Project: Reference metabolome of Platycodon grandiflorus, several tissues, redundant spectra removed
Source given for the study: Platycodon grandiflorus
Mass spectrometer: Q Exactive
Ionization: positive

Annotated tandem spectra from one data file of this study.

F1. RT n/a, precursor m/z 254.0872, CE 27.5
ion 219.0501: 10000 (C8H11O7+ (loss of H2O + NH3))
ion 159.0289: 6611 (C6H7O5+ (loss of C2H9NO3))
ion 103.0394: 2080 (C4H7O3+)
ion 75.0449: 1890 (C3H7O2+)
ion 71.0135: 1040 (C3H3O2+)
ion 61.0292: 800 (C2H5O2+)
ion 98.9847: 720
ion 131.0338: 600 (C5H7O4+)
ion 208.1331: 520
ion 120.0810: 500
ion 87.0445: 460 (C4H7O2+)
ion 187.0238: 430 (C7H7O6+ (loss of CH9NO2))
ion 71.0497: 370
ion 220.0536: 330
Assignment: C8H16NO8+; most likely C8H12O8 as [M+NH4]+. No structure assigned.
Structure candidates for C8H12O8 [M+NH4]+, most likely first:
COC(=O)C(O)C(O)(C(=O)OC)C(=O)OC (in silico), p=0.13
COC(=O)C(O)C(O)(CC(=O)O)C(=O)OC, p=0.09
something else, p=0.78

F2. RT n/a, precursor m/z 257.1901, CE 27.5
ion 257.1901: 10000 (C18H25O+ precursor)
ion 121.1015: 4290 (C9H13+)
ion 199.1483: 3269 (C15H19+ (loss of C3H6O))
ion 159.1169: 3120 (C12H15+ (loss of C6H10O))
ion 173.1326: 2939 (C13H17+ (loss of C5H8O))
ion 157.1013: 2700 (C12H13+)
ion 145.1013: 2040 (C11H13+)
ion 119.0858: 1990 (C9H11+)
ion 105.0704: 1720 (C8H9+)
ion 143.0856: 1710 (C11H11+)
ion 239.1797: 1600 (C18H23+ (loss of H2O))
ion 131.0857: 1490 (C10H11+)
ion 171.1170: 1370 (C13H15+ (loss of C5H10O))
ion 183.1169: 1281 (C14H15+ (loss of C4H10O))
Assignment: Composition C18H25O+; not identified further. Likely class: Prenol lipids.

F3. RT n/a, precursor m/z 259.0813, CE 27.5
ion 83.0498: 10000 (C5H7O+)
ion 55.0551: 1000 (C4H7+)
ion 141.0183: 650 (C6H5O4+)
ion 97.0289: 450 (C5H5O2+)
ion 69.0343: 290
ion 95.0133: 220
ion 85.0289: 180
ion 259.0819: 170 (C11H15O7+ precursor)
ion 223.0603: 130
ion 84.0530: 120
Assignment: Composition C11H15O7+; not identified further.

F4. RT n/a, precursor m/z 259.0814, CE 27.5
ion 83.0498: 10000 (C5H7O+)
ion 55.0551: 1270 (C4H7+)
ion 141.0182: 670 (C6H5O4+)
ion 95.0134: 260
ion 259.0802: 150 (C11H15O7+ precursor)
ion 84.0532: 140
ion 85.0289: 110
ion 223.0602: 110
Assignment: Composition C11H15O7+; not identified further.

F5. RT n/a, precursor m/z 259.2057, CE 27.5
ion 259.2059: 10000 (C18H27O+ precursor)
ion 105.0704: 4380 (C8H9+)
ion 91.0548: 2859 (C7H7+)
ion 241.1953: 2561 (C18H25+ (loss of H2O))
ion 93.0705: 2250 (C7H9+)
ion 119.0859: 2120 (C9H11+)
ion 79.0550: 2111 (C6H7+)
ion 67.0551: 2070 (C5H7+)
ion 81.0706: 2030 (C6H9+)
ion 143.0858: 1851 (C11H11+)
ion 171.1171: 1840 (C13H15+ (loss of C5H12O))
ion 95.0861: 1820 (C7H11+)
ion 129.0702: 1820 (C10H9+)
ion 157.1012: 1740 (C12H13+)
Assignment: Composition C18H27O+; not identified further. Likely class: Fatty Acyls.

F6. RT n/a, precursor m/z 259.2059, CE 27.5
ion 259.2060: 10000 (C18H27O+ precursor)
ion 175.1483: 5718 (C13H19+ (loss of C5H8O))
ion 119.0859: 4380 (C9H11+)
ion 133.1015: 2971 (C10H13+)
ion 105.0704: 2791 (C8H9+)
ion 159.1172: 2661 (C12H15+)
ion 69.0707: 2500 (C5H9+)
ion 161.1325: 2400 (C12H17+ (loss of C6H10O))
ion 145.1011: 2170 (C11H13+)
ion 147.1169: 1980 (C11H15+)
ion 201.1641: 1970 (C15H21+ (loss of C3H6O))
ion 241.1959: 1899 (C18H25+ (loss of H2O))
ion 107.0861: 1870 (C8H11+)
ion 123.1169: 1830 (C9H15+)
Assignment: Composition C18H27O+; not identified further. Likely class: Prenol lipids.

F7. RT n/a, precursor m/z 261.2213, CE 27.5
ion 261.2213: 10000 (C18H29O+ precursor)
ion 93.0704: 6240 (C7H9+)
ion 79.0549: 5210 (C6H7+)
ion 107.0859: 4619 (C8H11+)
ion 81.0706: 4351 (C6H9+)
ion 67.0550: 3979 (C5H7+)
ion 121.1014: 3870 (C9H13+)
ion 135.1169: 3259 (C10H15+)
ion 95.0861: 3210 (C7H11+)
ion 91.0548: 2671 (C7H7+)
ion 243.2107: 2490 (C18H27+ (loss of H2O))
ion 149.1325: 2480 (C11H17+)
ion 105.0703: 1851 (C8H9+)
ion 163.1482: 1580 (C12H19+ (loss of C6H10O))
Assignment: Composition C18H29O+; not identified further.

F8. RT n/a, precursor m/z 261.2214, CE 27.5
ion 261.2214: 10000 (C18H29O+ precursor)
ion 93.0705: 8281 (C7H9+)
ion 79.0550: 5879 (C6H7+)
ion 81.0706: 4951 (C6H9+)
ion 107.0859: 4541 (C8H11+)
ion 67.0551: 4031 (C5H7+)
ion 121.1015: 3999 (C9H13+)
ion 135.1170: 3630 (C10H15+)
ion 95.0861: 3621 (C7H11+)
ion 91.0548: 2881 (C7H7+)
ion 243.2108: 2839 (C18H27+ (loss of H2O))
ion 149.1326: 2529 (C11H17+)
ion 105.0703: 1910 (C8H9+)
ion 163.1481: 1770 (C12H19+ (loss of C6H10O))
Assignment: Composition C18H29O+; not identified further.

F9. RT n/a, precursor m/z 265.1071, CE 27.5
ion 173.0598: 10000 (C11H9O2+ (loss of C3H8O3))
ion 145.0648: 8662 (C10H9O+)
ion 205.0859: 7661 (C12H13O3+ (loss of C2H4O2))
ion 217.0858: 5659 (C13H13O3+ (loss of CH4O2))
ion 117.0702: 5039 (C9H9+)
ion 190.0625: 4819 (C11H10O3+•)
ion 115.0545: 2991 (C9H7+)
ion 156.0568: 2140 (C11H8O+•)
ion 155.0602: 2020
ion 91.0548: 1851 (C7H7+)
ion 203.0700: 1770 (C12H11O3+ (loss of C2H6O2))
ion 95.0863: 1600 (C7H11+)
ion 81.0705: 1580 (C6H9+)
ion 122.0719: 1510 (C8H10O+•)
Assignment: Composition C14H17O5+; not identified further.

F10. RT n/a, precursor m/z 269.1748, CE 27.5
ion 81.0706: 10000 (C6H9+)
ion 67.0551: 8110 (C5H7+)
ion 93.0704: 7041 (C7H9+)
ion 269.1746: 4709 (C15H25O4+ precursor)
ion 79.0549: 4480 (C6H7+)
ion 149.1326: 4131 (C11H17+)
ion 107.0859: 3469 (C8H11+)
ion 57.0344: 3159 (C3H5O+)
ion 69.0707: 3159 (C5H9+)
ion 95.0860: 3081 (C7H11+)
ion 91.0548: 2739 (C7H7+)
ion 55.0551: 2661 (C4H7+)
ion 159.1169: 2490 (C12H15+)
ion 83.0862: 2070 (C6H11+)
Assignment: Composition C15H25O4+; not identified further.

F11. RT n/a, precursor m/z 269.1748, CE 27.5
ion 81.0706: 10000 (C6H9+)
ion 67.0551: 7642 (C5H7+)
ion 93.0704: 6460 (C7H9+)
ion 79.0549: 4741 (C6H7+)
ion 269.1746: 4641 (C15H25O4+ precursor)
ion 149.1325: 4280 (C11H17+)
ion 107.0859: 3301 (C8H11+)
ion 57.0344: 3130 (C3H5O+)
ion 69.0707: 2771 (C5H9+)
ion 91.0547: 2681 (C7H7+)
ion 159.1168: 2440 (C12H15+)
ion 95.0860: 2180 (C7H11+)
ion 55.0551: 2120 (C4H7+)
ion 121.1014: 1990 (C9H13+)
Assignment: Composition C15H25O4+; not identified further.

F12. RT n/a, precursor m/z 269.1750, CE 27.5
ion 81.0706: 10000 (C6H9+)
ion 67.0551: 8110 (C5H7+)
ion 93.0705: 6592 (C7H9+)
ion 79.0550: 4670 (C6H7+)
ion 269.1742: 4409 (C15H25O4+ precursor)
ion 149.1327: 3950 (C11H17+)
ion 107.0860: 3379 (C8H11+)
ion 69.0707: 2949 (C5H9+)
ion 95.0861: 2910 (C7H11+)
ion 57.0344: 2791 (C3H5O+)
ion 91.0549: 2671 (C7H7+)
ion 55.0551: 2380 (C4H7+)
ion 121.1015: 2240 (C9H13+)
ion 159.1169: 2240 (C12H15+)
Assignment: Composition C15H25O4+; not identified further.

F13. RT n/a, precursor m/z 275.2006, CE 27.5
ion 275.2010: 10000 (C18H27O2+ precursor)
ion 111.0808: 8262 (C7H11O+)
ion 105.0703: 6499 (C8H9+)
ion 81.0706: 5869 (C6H9+)
ion 91.0548: 4551 (C7H7+)
ion 119.0858: 3940 (C9H11+)
ion 133.1013: 3850 (C10H13+)
ion 123.0807: 3359 (C8H11O+)
ion 219.1745: 2991 (C15H23O+ (loss of C3H4O))
ion 95.0861: 2739 (C7H11+)
ion 93.0705: 2729 (C7H9+)
ion 79.0549: 2690 (C6H7+)
ion 67.0551: 2661 (C5H7+)
ion 137.0962: 2209 (C9H13O+)
Assignment: Composition C18H27O2+; not identified further. Likely class: Fatty Acyls.

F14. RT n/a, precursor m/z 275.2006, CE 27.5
ion 105.0703: 10000 (C8H9+)
ion 275.2006: 7998 (C18H27O2+ precursor)
ion 91.0548: 6030 (C7H7+)
ion 133.1013: 5571 (C10H13+)
ion 119.0858: 4419 (C9H11+)
ion 81.0706: 4109 (C6H9+)
ion 131.0857: 2150 (C10H11+)
ion 147.1169: 2080 (C11H15+)
ion 93.0705: 2010 (C7H9+)
ion 55.0551: 1980 (C4H7+)
ion 79.0549: 1930 (C6H7+)
ion 67.0550: 1920 (C5H7+)
ion 145.1013: 1570 (C11H13+)
ion 95.0861: 1350 (C7H11+)
Assignment: Composition C18H27O2+; not identified further. Likely class: Fatty Acyls.

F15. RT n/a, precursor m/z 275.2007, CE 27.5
ion 275.2008: 10000 (C18H27O2+ precursor)
ion 105.0704: 5288 (C8H9+)
ion 91.0549: 4031 (C7H7+)
ion 133.1014: 4021 (C10H13+)
ion 119.0860: 3611 (C9H11+)
ion 93.0706: 2371 (C7H9+)
ion 81.0706: 2340 (C6H9+)
ion 79.0550: 2240 (C6H7+)
ion 147.1169: 2010 (C11H15+)
ion 67.0551: 1960 (C5H7+)
ion 107.0860: 1740 (C8H11+)
ion 145.1013: 1460 (C11H13+)
ion 95.0862: 1420 (C7H11+)
ion 55.0552: 1350 (C4H7+)
Assignment: Composition C18H27O2+; not identified further. Likely class: Fatty Acyls.

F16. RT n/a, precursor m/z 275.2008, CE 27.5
ion 275.2006: 10000 (C18H27O2+ precursor)
ion 105.0703: 4810 (C8H9+)
ion 91.0548: 3210 (C7H7+)
ion 133.1014: 3181 (C10H13+)
ion 119.0858: 3040 (C9H11+)
ion 147.1169: 2080 (C11H15+)
ion 79.0549: 1820 (C6H7+)
ion 81.0706: 1689 (C6H9+)
ion 145.1012: 1429 (C11H13+)
ion 67.0550: 1400 (C5H7+)
ion 93.0704: 1390 (C7H9+)
ion 107.0859: 1290 (C8H11+)
ion 131.0859: 1180 (C10H11+)
ion 95.0861: 1090 (C7H11+)
Assignment: Composition C18H27O2+; not identified further. Likely class: Fatty Acyls.

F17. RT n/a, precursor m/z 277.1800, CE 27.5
ion 137.0598: 10000 (C8H9O2+)
ion 81.0706: 4099 (C6H9+)
ion 109.0653: 1689 (C7H9O+)
ion 79.0550: 1320 (C6H7+)
ion 111.0446: 1250 (C6H7O2+)
ion 93.0705: 1150 (C7H9+)
ion 55.0187: 1110 (C3H3O+)
ion 107.0861: 890 (C8H11+)
ion 67.0551: 870 (C5H7+)
ion 277.1810: 870 (C17H25O3+ precursor)
ion 95.0862: 840 (C7H11+)
ion 55.0551: 730 (C4H7+)
ion 105.0704: 720 (C8H9+)
ion 135.1168: 700 (C10H15+)
Assignment: Composition C17H25O3+; not identified further.

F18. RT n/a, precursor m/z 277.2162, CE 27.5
ion 93.0704: 10000 (C7H9+)
ion 277.2164: 9072 (C18H29O2+ precursor)
ion 79.0549: 7549 (C6H7+)
ion 81.0706: 6431 (C6H9+)
ion 107.0860: 5840 (C8H11+)
ion 135.1168: 5752 (C10H15+)
ion 67.0551: 4851 (C5H7+)
ion 121.1014: 4109 (C9H13+)
ion 95.0861: 3669 (C7H11+)
ion 91.0548: 3201 (C7H7+)
ion 105.0703: 2900 (C8H9+)
ion 179.1431: 2510 (C12H19O+ (loss of C6H10O))
ion 71.0863: 2490 (C5H11+)
ion 69.0707: 2310 (C5H9+)
Assignment: Composition C18H29O2+; not identified further.

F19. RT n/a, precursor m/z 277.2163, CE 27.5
ion 277.2165: 10000 (C18H29O2+ precursor)
ion 93.0705: 9780 (C7H9+)
ion 79.0550: 6968 (C6H7+)
ion 107.0859: 5542 (C8H11+)
ion 81.0706: 5171 (C6H9+)
ion 67.0551: 4780 (C5H7+)
ion 135.1169: 4290 (C10H15+)
ion 121.1015: 4060 (C9H13+)
ion 91.0549: 4021 (C7H7+)
ion 95.0861: 3611 (C7H11+)
ion 55.0551: 3049 (C4H7+)
ion 105.0703: 2400 (C8H9+)
ion 69.0707: 2300 (C5H9+)
ion 119.0859: 2050 (C9H11+)
Assignment: Composition C18H29O2+; not identified further.

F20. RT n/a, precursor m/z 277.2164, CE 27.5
ion 93.0705: 10000 (C7H9+)
ion 79.0550: 7241 (C6H7+)
ion 107.0860: 4971 (C8H11+)
ion 277.2166: 4729 (C18H29O2+ precursor)
ion 121.1016: 4470 (C9H13+)
ion 135.1170: 4299 (C10H15+)
ion 81.0706: 3711 (C6H9+)
ion 67.0551: 3291 (C5H7+)
ion 91.0549: 2900 (C7H7+)
ion 95.0861: 2440 (C7H11+)
ion 149.1327: 2050 (C11H17+)
ion 55.0552: 1801 (C4H7+)
ion 105.0704: 1479 (C8H9+)
ion 69.0707: 1410 (C5H9+)
Assignment: Composition C18H29O2+; not identified further.

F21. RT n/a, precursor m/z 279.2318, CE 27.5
ion 113.0965: 10000 (C7H13O+)
ion 85.1018: 7891 (C6H13+)
ion 67.0551: 6841 (C5H7+)
ion 81.0706: 5708 (C6H9+)
ion 279.2319: 4390 (C18H31O2+ precursor)
ion 95.0861: 4099 (C7H11+)
ion 133.1014: 3940 (C10H13+)
ion 57.0708: 3430 (C4H9+)
ion 149.1326: 3350 (C11H17+)
ion 91.0548: 2839 (C7H7+)
ion 93.0704: 2120 (C7H9+)
ion 167.1433: 1689 (C11H19O+)
ion 79.0549: 1639 (C6H7+)
ion 149.0235: 1580
Assignment: Composition C18H31O2+; not identified further.

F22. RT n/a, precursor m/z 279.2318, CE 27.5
ion 67.0551: 10000 (C5H7+)
ion 81.0706: 8940 (C6H9+)
ion 95.0861: 6831 (C7H11+)
ion 109.1016: 1851 (C8H13+)
ion 79.0549: 1331 (C6H7+)
ion 279.2322: 1200 (C18H31O2+ precursor)
ion 93.0705: 1040 (C7H9+)
ion 123.1171: 990 (C9H15+)
ion 149.0235: 960
ion 69.0707: 870 (C5H9+)
ion 55.0551: 840 (C4H7+)
ion 137.1326: 740 (C10H17+)
ion 107.0858: 600 (C8H11+)
ion 121.1013: 550 (C9H13+)
Assignment: Composition C18H31O2+; not identified further. Likely class: Fatty Acyls.

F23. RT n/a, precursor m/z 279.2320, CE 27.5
ion 81.0706: 10000 (C6H9+)
ion 67.0551: 9590 (C5H7+)
ion 95.0861: 7480 (C7H11+)
ion 279.2320: 5820 (C18H31O2+ precursor)
ion 109.1016: 2520 (C8H13+)
ion 113.0965: 2190 (C7H13O+)
ion 85.1019: 2180 (C6H13+)
ion 71.0863: 2170 (C5H11+)
ion 79.0550: 2061 (C6H7+)
ion 99.0810: 2000 (C6H11O+)
ion 93.0705: 1910 (C7H9+)
ion 91.0548: 1780 (C7H7+)
ion 69.0706: 1700 (C5H9+)
ion 55.0551: 1680 (C4H7+)
Assignment: Composition C18H31O2+; not identified further. Likely class: Fatty Acyls.

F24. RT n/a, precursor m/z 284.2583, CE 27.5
ion 266.2478: 10000 (C17H32NO+ (loss of H2O))
ion 284.2585: 1320 (C17H34NO2+ precursor)
ion 67.0551: 1180 (C5H7+)
ion 95.0860: 1040 (C7H11+)
ion 248.2374: 1040 (C17H30N+ (loss of 2 H2O))
ion 81.0705: 1000 (C6H9+)
ion 93.0704: 980 (C7H9+)
ion 79.0549: 850 (C6H7+)
ion 58.0661: 650 (C3H8N+)
ion 55.0551: 520 (C4H7+)
ion 91.0548: 460 (C7H7+)
ion 267.2516: 460
ion 98.0969: 430 (C6H12N+)
ion 69.0707: 410 (C5H9+)
Assignment: C17H34NO2+; most likely C17H33NO2 as [M+H]+. No structure assigned.

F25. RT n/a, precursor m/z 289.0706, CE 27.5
ion 153.0183: 10000 (C7H5O4+)
ion 289.0705: 6362 (C15H13O6+ precursor)
ion 163.0390: 5762 (C9H7O3+)
ion 135.0442: 1429 (C8H7O2+)
ion 145.0285: 1090 (C9H5O2+)
ion 117.0338: 820 (C8H5O+)
ion 179.0339: 610 (C9H7O4+)
ion 81.0706: 570
ion 89.0392: 550 (C7H5+)
ion 171.0289: 550 (C7H7O5+)
ion 123.0442: 450 (C7H7O2+)
ion 67.0186: 430 (C4H3O+)
ion 95.0860: 410
ion 68.9979: 320
Assignment: C15H13O6+; most likely C15H12O6 as [M+H]+. No structure assigned.
Structure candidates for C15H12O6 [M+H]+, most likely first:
2',3,4,4',6'-pentahydroxychalcone, O=C(C=Cc1ccc(O)c(O)c1)c1c(O)cc(O)cc1O, p=0.14
Eriodictyol, O=C1CC(c2ccc(O)c(O)c2)Oc2cc(O)cc(O)c21, p=0.14
O=C1c2cc(O)cc(O)c2OCC1c1ccc(O)c(O)c1, p=0.08
something else, p=0.64

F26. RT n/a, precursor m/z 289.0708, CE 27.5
ion 135.0442: 10000 (C8H7O2+)
ion 139.0391: 7310 (C7H7O3+)
ion 123.0444: 4810 (C7H7O2+)
ion 151.0391: 2480 (C8H7O3+)
ion 111.0445: 2380 (C6H7O2+)
ion 149.0234: 1620 (C8H5O3+)
ion 259.0604: 1500 (C14H11O5+ (loss of CH2O))
ion 93.0341: 1300 (C6H5O+)
ion 261.0761: 1090 (C14H13O5+ (loss of CO))
ion 231.0652: 1060 (C13H11O4+ (loss of C2H2O2))
ion 127.0392: 1050 (C6H7O3+)
ion 163.0391: 1030 (C9H7O3+)
ion 65.0394: 730 (C5H5+)
ion 289.0718: 630 (C15H13O6+ precursor)
Assignment: C15H13O6+; most likely C15H12O6 as [M+H]+. No structure assigned.
Structure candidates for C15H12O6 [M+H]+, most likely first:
2-(3,4-dihydroxyphenyl)-2H-chromene-3,5,7-triol, OC1=Cc2c(O)cc(O)cc2OC1c1ccc(O)c(O)c1, p=0.12
Oc1ccc2c(c1)OC1c3c(O)cc(O)cc3OC2C1O, p=0.06
2-(2,6-dihydroxyphenyl)-5,7-dihydroxy-4H-chromen-3-one, O=C1Cc2c(O)cc(O)cc2OC1c1c(O)cccc1O, p=0.05
something else, p=0.77

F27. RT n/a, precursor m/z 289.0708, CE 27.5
ion 135.0442: 10000 (C8H7O2+)
ion 139.0391: 7520 (C7H7O3+)
ion 123.0444: 5381 (C7H7O2+)
ion 111.0445: 2510 (C6H7O2+)
ion 151.0392: 2360 (C8H7O3+)
ion 149.0235: 1660 (C8H5O3+)
ion 259.0602: 1541 (C14H11O5+ (loss of CH2O))
ion 93.0341: 1180 (C6H5O+)
ion 127.0392: 1100 (C6H7O3+)
ion 163.0392: 1100 (C9H7O3+)
ion 231.0653: 1090 (C13H11O4+ (loss of C2H2O2))
ion 261.0760: 980 (C14H13O5+ (loss of CO))
ion 65.0394: 970 (C5H5+)
ion 271.0603: 700 (C15H11O5+ (loss of H2O))
Assignment: C15H13O6+; most likely C15H12O6 as [M+H]+. No structure assigned.
Structure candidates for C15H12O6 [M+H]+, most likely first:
2-(3,4-dihydroxyphenyl)-2H-chromene-3,5,7-triol, OC1=Cc2c(O)cc(O)cc2OC1c1ccc(O)c(O)c1, p=0.11
O=C1Oc2cc(O)cc(O)c2CC1c1ccc(O)cc1O, p=0.03
2-(2,6-dihydroxyphenyl)-5,7-dihydroxy-4H-chromen-3-one, O=C1Cc2c(O)cc(O)cc2OC1c1c(O)cccc1O, p=0.03
something else, p=0.83

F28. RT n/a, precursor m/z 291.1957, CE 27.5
ion 81.0706: 10000 (C6H9+)
ion 79.0550: 7480 (C6H7+)
ion 291.1957: 7402 (C18H27O3+ precursor)
ion 119.0859: 5518 (C9H11+)
ion 107.0496: 4839 (C7H7O+)
ion 180.1020: 4609
ion 273.1849: 4551 (C18H25O2+ (loss of H2O))
ion 91.0548: 4221 (C7H7+)
ion 109.0653: 4141 (C7H9O+)
ion 67.0551: 3340 (C5H7+)
ion 93.0704: 3081 (C7H9+)
ion 117.0703: 3059 (C9H9+)
ion 55.0551: 3040 (C4H7+)
ion 121.0651: 2891 (C8H9O+)
Assignment: Composition C18H27O3+; not identified further.

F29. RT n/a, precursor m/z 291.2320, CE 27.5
ion 93.0705: 10000 (C7H9+)
ion 79.0550: 7300 (C6H7+)
ion 107.0860: 6401 (C8H11+)
ion 81.0706: 6162 (C6H9+)
ion 135.1171: 5610 (C10H15+)
ion 291.2321: 4851 (C19H31O2+ precursor)
ion 95.0861: 4399 (C7H11+)
ion 121.1015: 4360 (C9H13+)
ion 67.0551: 4121 (C5H7+)
ion 149.1329: 3750 (C11H17+)
ion 91.0548: 3469 (C7H7+)
ion 55.0552: 2260 (C4H7+)
ion 105.0702: 2209 (C8H9+)
ion 133.1015: 2130 (C10H13+)
Assignment: Composition C19H31O2+; not identified further. Likely class: Fatty Acyls.

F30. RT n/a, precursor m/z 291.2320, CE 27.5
ion 93.0705: 10000 (C7H9+)
ion 79.0550: 8311 (C6H7+)
ion 291.2320: 7910 (C19H31O2+ precursor)
ion 107.0860: 6528 (C8H11+)
ion 135.1170: 6382 (C10H15+)
ion 81.0706: 6318 (C6H9+)
ion 121.1016: 5659 (C9H13+)
ion 95.0861: 4761 (C7H11+)
ion 149.1327: 4609 (C11H17+)
ion 67.0551: 4441 (C5H7+)
ion 91.0548: 3601 (C7H7+)
ion 119.0860: 2791 (C9H11+)
ion 69.0707: 2410 (C5H9+)
ion 105.0704: 2380 (C8H9+)
Assignment: Composition C19H31O2+; not identified further. Likely class: Fatty Acyls.

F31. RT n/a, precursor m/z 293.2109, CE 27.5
ion 121.1015: 10000 (C9H13+)
ion 165.1276: 6191 (C11H17O+)
ion 147.1170: 2839 (C11H15+)
ion 293.2095: 2280 (C18H29O3+ precursor)
ion 95.0861: 1541 (C7H11+)
ion 105.0705: 1520 (C8H9+)
ion 119.0859: 1290 (C9H11+)
ion 107.0861: 1100 (C8H11+)
ion 137.1325: 1070 (C10H17+)
ion 81.0704: 1010 (C6H9+)
ion 69.0707: 900 (C5H9+)
ion 275.2009: 740 (C18H27O2+ (loss of H2O))
ion 123.1171: 710 (C9H15+)
ion 109.1016: 630 (C8H13+)
Assignment: Composition C18H29O3+; not identified further.

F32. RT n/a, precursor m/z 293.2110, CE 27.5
ion 275.2007: 10000 (C18H27O2+ (loss of H2O))
ion 149.0962: 9341 (C10H13O+)
ion 79.0550: 9028 (C6H7+)
ion 55.0551: 5898 (C4H7+)
ion 107.0860: 5552 (C8H11+)
ion 107.0496: 4331 (C7H7O+)
ion 125.0965: 4099 (C8H13O+)
ion 93.0705: 3811 (C7H9+)
ion 81.0707: 3740 (C6H9+)
ion 67.0550: 3689 (C5H7+)
ion 97.1019: 3450 (C7H13+)
ion 189.1120: 3059
ion 91.0549: 3030 (C7H7+)
ion 105.0706: 2629 (C8H9+)
Assignment: C18H29O3+; most likely C18H28O3 as [M+H]+. No structure assigned.

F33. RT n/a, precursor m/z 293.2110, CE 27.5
ion 219.1746: 10000 (C15H23O+ (loss of C3H6O2))
ion 237.1121: 3240
ion 93.0705: 3169 (C7H9+)
ion 81.0707: 2781 (C6H9+)
ion 95.0861: 2480 (C7H11+)
ion 275.2002: 2450
ion 79.0550: 2271 (C6H7+)
ion 67.0551: 2190 (C5H7+)
ion 105.0703: 2070 (C8H9+)
ion 69.0664: 2010
ion 293.2112: 1930 (C18H29O3+ precursor)
ion 91.0548: 1899 (C7H7+)
ion 107.0860: 1899 (C8H11+)
ion 209.1179: 1820 (C12H17O3+ (loss of C6H12))
Assignment: Composition C18H29O3+; not identified further.
